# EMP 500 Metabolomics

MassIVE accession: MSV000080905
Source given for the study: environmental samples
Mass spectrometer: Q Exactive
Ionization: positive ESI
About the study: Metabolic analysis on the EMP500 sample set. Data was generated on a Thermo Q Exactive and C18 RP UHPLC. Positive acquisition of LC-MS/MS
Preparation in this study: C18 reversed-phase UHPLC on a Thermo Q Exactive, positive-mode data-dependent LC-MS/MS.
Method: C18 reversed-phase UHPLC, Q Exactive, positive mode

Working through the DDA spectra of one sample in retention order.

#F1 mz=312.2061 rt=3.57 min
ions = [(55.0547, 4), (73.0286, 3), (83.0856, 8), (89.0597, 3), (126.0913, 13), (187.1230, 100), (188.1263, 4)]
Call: Peaks explained: 187.1230 C12H15N2+, 126.0913 C7H12NO+. The ion is C19H26N3O+. Confidence 0.99.

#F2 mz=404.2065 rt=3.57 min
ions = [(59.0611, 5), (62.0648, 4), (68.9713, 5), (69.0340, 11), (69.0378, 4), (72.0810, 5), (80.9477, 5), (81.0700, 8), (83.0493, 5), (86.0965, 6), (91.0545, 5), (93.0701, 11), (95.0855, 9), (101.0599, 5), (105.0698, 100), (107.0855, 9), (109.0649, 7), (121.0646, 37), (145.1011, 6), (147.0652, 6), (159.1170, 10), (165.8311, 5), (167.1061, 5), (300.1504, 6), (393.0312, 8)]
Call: Main product ions: 121.0646 C8H9O+, 105.0698 C8H9+, 93.0701 C7H9+, 69.0340 C4H5O+. C22H30NO6+; most likely C22H26O6 as [M+NH4]+. No structure assigned. Confidence 0.92.
Chance of each structure for C22H26O6 [M+NH4]+: 19% Cc1ccc(C2OC3COC(c4ccc(C)cc4)OC3C(C(O)CO)O2)cc1; 10% Cc1ccc(C2OCC(C(O)C(O)C3COC(c4ccc(C)cc4)O3)O2)cc1; 6% Cc1ccc(C2OCC(C3OC(c4ccc(C)cc4)OC3C(O)CO)O2)cc1; 5% Cc1cccc(C2OC3COC(c4cccc(C)c4)OC3C(C(O)CO)O2)c1; 4% Cc1ccccc1C1OC2COC(c3ccccc3C)OC2C(C(O)CO)O1; 56% other

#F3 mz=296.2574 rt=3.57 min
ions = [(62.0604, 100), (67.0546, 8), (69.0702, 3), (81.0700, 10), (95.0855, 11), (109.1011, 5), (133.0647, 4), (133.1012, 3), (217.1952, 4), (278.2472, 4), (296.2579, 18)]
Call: Assigned ions: 95.0855 C7H11+, 81.0700 C6H9+, 62.0604 C2H8NO+. N-acylethanolamine; NAE 16:2; C18H33NO2; [M+H]+. The chain is known only by its carbons and double bonds.

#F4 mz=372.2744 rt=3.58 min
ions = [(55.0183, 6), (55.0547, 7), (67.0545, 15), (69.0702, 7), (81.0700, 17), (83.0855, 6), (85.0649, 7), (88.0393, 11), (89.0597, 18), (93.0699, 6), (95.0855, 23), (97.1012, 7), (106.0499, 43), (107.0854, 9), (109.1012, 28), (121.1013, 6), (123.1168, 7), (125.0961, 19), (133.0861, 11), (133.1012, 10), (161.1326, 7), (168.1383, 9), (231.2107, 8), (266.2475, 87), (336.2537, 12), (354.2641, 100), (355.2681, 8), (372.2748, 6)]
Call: Fragment formulas: 354.2641 C20H36NO4+, 266.2475 C17H32NO+. C20H38NO5+; most likely C20H37NO5 as [M+H]+. No structure assigned. Confidence 0.94.

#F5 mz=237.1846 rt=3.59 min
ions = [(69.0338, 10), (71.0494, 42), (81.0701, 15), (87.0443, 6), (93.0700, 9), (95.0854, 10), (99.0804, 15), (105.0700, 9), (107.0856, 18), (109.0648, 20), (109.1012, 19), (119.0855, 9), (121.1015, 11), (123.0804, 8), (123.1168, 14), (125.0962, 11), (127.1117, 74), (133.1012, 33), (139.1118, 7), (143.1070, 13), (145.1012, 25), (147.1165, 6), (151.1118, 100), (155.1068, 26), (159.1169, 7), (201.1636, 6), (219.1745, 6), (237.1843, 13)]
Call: Peaks explained: 151.1118 C10H15O+, 127.1117 C8H15O+. The ion is C15H25O2+. Confidence 1.00.

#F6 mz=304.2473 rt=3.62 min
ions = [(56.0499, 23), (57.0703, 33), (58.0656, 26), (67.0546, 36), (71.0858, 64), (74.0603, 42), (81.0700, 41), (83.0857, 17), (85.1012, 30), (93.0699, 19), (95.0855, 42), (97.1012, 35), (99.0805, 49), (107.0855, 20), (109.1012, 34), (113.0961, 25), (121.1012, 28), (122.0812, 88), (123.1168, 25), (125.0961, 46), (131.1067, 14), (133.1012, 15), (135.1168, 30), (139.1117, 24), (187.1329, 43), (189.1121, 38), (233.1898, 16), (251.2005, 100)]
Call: The ion is C16H34NO4+. Confidence 0.99.

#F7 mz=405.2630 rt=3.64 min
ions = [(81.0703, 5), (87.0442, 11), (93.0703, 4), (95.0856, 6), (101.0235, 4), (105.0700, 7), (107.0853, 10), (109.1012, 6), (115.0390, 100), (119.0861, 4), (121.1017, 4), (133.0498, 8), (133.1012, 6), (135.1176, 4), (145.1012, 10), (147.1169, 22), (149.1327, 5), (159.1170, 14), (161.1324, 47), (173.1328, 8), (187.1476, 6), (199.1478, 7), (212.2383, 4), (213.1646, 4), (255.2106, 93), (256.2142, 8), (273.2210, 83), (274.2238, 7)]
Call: Fragment formulas: 273.2210 C19H29O+, 255.2106 C19H27+, 115.0390 C5H7O3+. C24H37O5+; most likely C24H36O5 as [M+H]+. No structure assigned. Class: Steroids and steroid derivatives. Confidence 0.96.

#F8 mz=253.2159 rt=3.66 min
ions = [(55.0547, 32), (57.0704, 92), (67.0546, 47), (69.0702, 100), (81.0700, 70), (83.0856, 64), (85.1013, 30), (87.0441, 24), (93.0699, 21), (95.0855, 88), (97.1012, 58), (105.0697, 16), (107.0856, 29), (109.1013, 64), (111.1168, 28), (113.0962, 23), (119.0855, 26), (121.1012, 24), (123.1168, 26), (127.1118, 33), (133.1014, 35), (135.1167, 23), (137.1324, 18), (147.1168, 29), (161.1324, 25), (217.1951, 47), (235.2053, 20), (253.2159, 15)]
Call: Peaks explained: 95.0855 C7H11+, 81.0700 C6H9+, 69.0702 C5H9+, 57.0704 C4H9+. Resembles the [M+H]+ spectrum of FA 18:1 (m/z 283.2632); the precursor differs by -C2H6. 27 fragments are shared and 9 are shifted. Formula C16H28O2, [M+H]+. Treat the relationship as a lead only.

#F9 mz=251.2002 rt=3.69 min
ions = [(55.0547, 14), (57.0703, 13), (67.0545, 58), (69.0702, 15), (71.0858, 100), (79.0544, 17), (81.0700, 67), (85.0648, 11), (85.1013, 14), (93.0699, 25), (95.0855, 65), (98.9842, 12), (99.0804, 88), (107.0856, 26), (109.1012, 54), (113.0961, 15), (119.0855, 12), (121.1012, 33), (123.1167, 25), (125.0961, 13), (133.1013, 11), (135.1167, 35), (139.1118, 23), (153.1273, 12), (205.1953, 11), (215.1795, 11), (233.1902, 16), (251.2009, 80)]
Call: Main product ions: 99.0804 C6H11O+, 81.0700 C6H9+, 71.0858 C5H11+. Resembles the [M+H-H2O]+ spectrum of FA 18:2;O (m/z 279.2319); the precursor differs by -C2H4. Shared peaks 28, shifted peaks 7. Ion formula C16H27O2+. Treat the relationship as a lead only.

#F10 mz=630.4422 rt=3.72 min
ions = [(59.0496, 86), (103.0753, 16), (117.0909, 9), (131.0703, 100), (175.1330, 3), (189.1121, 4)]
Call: Main product ions: 131.0703 C6H11O3+, 59.0496 C3H7O+. C30H64NO12+; most likely C30H60O12 as [M+NH4]+. No structure assigned. Confidence 0.96.
Chance of each structure for C30H60O12 [M+NH4]+: 11% CC(O)COC(C)COC(C)COC(C)COC(C)COC(C)COC(C)COC(C)COC(C)COC(C)C(=O)O (in silico); 4% CC(O)COC(C)COC(C)COC(C)COC(C)COC(C)COC(C)COC(C)COC(C)COCCC(=O)O; 85% other

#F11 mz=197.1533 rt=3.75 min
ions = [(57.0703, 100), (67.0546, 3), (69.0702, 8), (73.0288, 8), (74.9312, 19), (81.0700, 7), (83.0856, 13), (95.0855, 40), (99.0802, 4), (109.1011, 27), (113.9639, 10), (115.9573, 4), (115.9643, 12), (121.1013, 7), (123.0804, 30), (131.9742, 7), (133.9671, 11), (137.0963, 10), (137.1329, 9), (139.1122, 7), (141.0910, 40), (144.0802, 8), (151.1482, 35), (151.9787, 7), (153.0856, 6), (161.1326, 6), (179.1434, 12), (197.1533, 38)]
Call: Fragments: 141.0910 C8H13O2+, 95.0855 C7H11+, 57.0703 C4H9+. C12H21O2+; most likely C12H20O2 as [M+H]+. No structure assigned. Confidence 0.92.
Chance of each structure for C12H20O2 [M+H]+: 4% 3,4,5-Trimethyl-5-pentyl-5H-furan-2-one, CCCCCC1(C)OC(=O)C(C)=C1C; 4% 5-(2,2-dimethylpropyl)-2,2,4-trimethylfuran-3-one, CC1=C(CC(C)(C)C)OC(C)(C)C1=O; 3% 2,4-ditert-butyl-2H-furan-5-one, CC(C)(C)C1=CC(C(C)(C)C)OC1=O; 3% 2,3-ditert-butyl-2H-furan-5-one, CC(C)(C)C1=CC(=O)OC1C(C)(C)C; 86% other

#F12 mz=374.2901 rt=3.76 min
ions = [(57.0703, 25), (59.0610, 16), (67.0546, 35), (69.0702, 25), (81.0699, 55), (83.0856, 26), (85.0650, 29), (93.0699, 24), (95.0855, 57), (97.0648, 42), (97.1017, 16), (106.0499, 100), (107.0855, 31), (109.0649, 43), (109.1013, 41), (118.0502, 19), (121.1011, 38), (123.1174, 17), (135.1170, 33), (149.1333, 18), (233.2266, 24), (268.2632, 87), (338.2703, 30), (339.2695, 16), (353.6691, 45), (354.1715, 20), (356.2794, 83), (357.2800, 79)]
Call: Fragments: 356.2794 C20H38NO4+, 268.2632 C17H34NO+, 106.0499 C3H8NO3+. C20H40NO5+; most likely C20H39NO5 as [M+H]+. No structure assigned. Confidence 0.96.

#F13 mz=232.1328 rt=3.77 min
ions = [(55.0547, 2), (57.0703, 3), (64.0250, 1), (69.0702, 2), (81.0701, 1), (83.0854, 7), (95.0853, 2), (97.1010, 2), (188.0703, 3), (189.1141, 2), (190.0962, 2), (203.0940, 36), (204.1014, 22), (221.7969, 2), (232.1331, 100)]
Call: Assigned ions: 204.1014 C12H14NO2+, 188.0703 C11H10NO2+, 83.0854 C6H11+. C14H18NO2+; most likely C14H17NO2 as [M+H]+. No structure assigned. Confidence 0.92.
Chance of each structure: 29% 7-Diethylamino-4-methylcoumarin, CCN(CC)c1ccc2c(C)cc(=O)oc2c1 as [M+H]+; 5% CCCN1CCOC2c3cc(O)ccc3OCC21 as [M+H-H2O]+; 66% other

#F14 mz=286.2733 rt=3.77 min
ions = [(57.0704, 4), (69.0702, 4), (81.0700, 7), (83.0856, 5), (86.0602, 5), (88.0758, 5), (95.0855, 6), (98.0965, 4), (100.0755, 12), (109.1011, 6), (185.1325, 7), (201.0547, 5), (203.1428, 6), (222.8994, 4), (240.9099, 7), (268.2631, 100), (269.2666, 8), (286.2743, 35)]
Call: Fragments: 268.2631 C17H34NO+, 100.0755 C5H10NO+. The ion is C17H36NO2+. Confidence 1.00.

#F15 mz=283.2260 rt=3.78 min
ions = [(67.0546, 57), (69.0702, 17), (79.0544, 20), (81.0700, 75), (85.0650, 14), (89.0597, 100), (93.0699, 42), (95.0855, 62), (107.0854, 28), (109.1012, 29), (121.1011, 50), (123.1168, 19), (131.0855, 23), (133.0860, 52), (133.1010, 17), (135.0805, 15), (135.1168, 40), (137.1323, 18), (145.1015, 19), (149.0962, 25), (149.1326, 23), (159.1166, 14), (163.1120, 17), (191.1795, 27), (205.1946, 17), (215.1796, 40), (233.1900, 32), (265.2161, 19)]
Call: Main product ions: 215.1796 C16H23+, 121.1011 C9H13+, 95.0855 C7H11+, 93.0699 C7H9+, 81.0700 C6H9+, 67.0546 C5H7+. The ion is C17H31O3+. Confidence 0.99.

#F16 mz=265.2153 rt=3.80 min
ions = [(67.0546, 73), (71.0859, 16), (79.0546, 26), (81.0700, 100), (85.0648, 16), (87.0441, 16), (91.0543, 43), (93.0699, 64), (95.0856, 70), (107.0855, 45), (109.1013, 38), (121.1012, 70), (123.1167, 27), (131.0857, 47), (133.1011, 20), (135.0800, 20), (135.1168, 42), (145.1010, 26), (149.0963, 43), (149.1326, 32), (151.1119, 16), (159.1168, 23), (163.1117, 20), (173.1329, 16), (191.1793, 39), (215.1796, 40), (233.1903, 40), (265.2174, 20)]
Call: Fragment formulas: 121.1012 C9H13+, 95.0856 C7H11+, 81.0700 C6H9+, 67.0546 C5H7+. The ion is C17H29O2+. Class: Fatty Acyls. Confidence 1.00. Co-elutes with F15, which gives this ion as a fragment: possibly formed in the source.

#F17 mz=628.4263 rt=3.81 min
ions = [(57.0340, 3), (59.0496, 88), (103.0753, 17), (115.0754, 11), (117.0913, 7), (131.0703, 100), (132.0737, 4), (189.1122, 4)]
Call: Assigned ions: 131.0703 C6H11O3+, 59.0496 C3H7O+. C30H62NO12+; most likely C30H58O12 as [M+NH4]+. No structure assigned. Confidence 0.98.

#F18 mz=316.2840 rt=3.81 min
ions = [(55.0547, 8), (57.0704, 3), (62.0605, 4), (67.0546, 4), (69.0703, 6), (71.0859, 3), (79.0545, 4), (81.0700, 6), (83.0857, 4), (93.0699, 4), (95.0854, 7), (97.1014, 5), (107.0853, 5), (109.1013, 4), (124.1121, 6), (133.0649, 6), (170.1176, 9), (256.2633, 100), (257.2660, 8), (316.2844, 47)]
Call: Main product ions: 256.2633 C16H34NO+, 170.1176 C9H16NO2+, 55.0547 C4H7+. The ion is C18H38NO3+. Confidence 0.98.

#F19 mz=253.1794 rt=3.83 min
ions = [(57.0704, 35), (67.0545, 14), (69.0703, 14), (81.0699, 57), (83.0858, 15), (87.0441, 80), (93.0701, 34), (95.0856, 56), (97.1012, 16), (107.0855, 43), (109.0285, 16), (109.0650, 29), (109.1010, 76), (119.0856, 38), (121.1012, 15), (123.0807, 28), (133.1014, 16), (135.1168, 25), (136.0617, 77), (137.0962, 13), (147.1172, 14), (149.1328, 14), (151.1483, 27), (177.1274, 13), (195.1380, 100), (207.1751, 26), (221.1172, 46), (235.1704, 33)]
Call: Main product ions: 195.1380 C12H19O2+, 109.1010 C8H13+, 87.0441 C4H7O2+, 81.0699 C6H9+. The ion is C15H25O3+. Confidence 1.00.

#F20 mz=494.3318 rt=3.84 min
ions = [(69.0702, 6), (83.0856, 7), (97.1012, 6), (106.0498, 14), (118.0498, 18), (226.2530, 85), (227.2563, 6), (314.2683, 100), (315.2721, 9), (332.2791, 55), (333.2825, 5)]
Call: Fragments: 332.2791 C18H38NO4+, 314.2683 C18H36NO3+, 226.2530 C15H32N+, 118.0498 C4H8NO3+, 106.0498 C3H8NO3+, 83.0856 C6H11+. C24H48NO9+; most likely C24H47NO9 as [M+H]+. No structure assigned. Class: Fatty Acyls. Confidence 0.98.

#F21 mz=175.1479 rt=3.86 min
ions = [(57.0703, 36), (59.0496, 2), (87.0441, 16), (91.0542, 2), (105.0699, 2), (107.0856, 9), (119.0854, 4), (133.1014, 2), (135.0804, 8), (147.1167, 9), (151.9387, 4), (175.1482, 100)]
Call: Main product ions: 147.1167 C11H15+, 133.1014 C10H13+, 119.0854 C9H11+, 107.0856 C8H11+, 91.0542 C7H7+, 57.0703 C4H9+. The ion is C13H19+. Confidence 1.00.

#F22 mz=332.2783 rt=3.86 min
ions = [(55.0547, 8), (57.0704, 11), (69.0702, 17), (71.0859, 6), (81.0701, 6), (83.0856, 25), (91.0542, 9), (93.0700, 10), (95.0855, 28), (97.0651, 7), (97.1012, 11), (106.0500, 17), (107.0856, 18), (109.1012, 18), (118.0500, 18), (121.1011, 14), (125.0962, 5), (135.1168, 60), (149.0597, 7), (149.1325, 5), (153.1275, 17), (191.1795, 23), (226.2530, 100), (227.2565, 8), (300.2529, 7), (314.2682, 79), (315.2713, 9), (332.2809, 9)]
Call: Main product ions: 314.2682 C18H36NO3+, 226.2530 C15H32N+, 135.1168 C10H15+, 95.0855 C7H11+. Ion formula probably C18H38NO4+. Confidence 0.63.
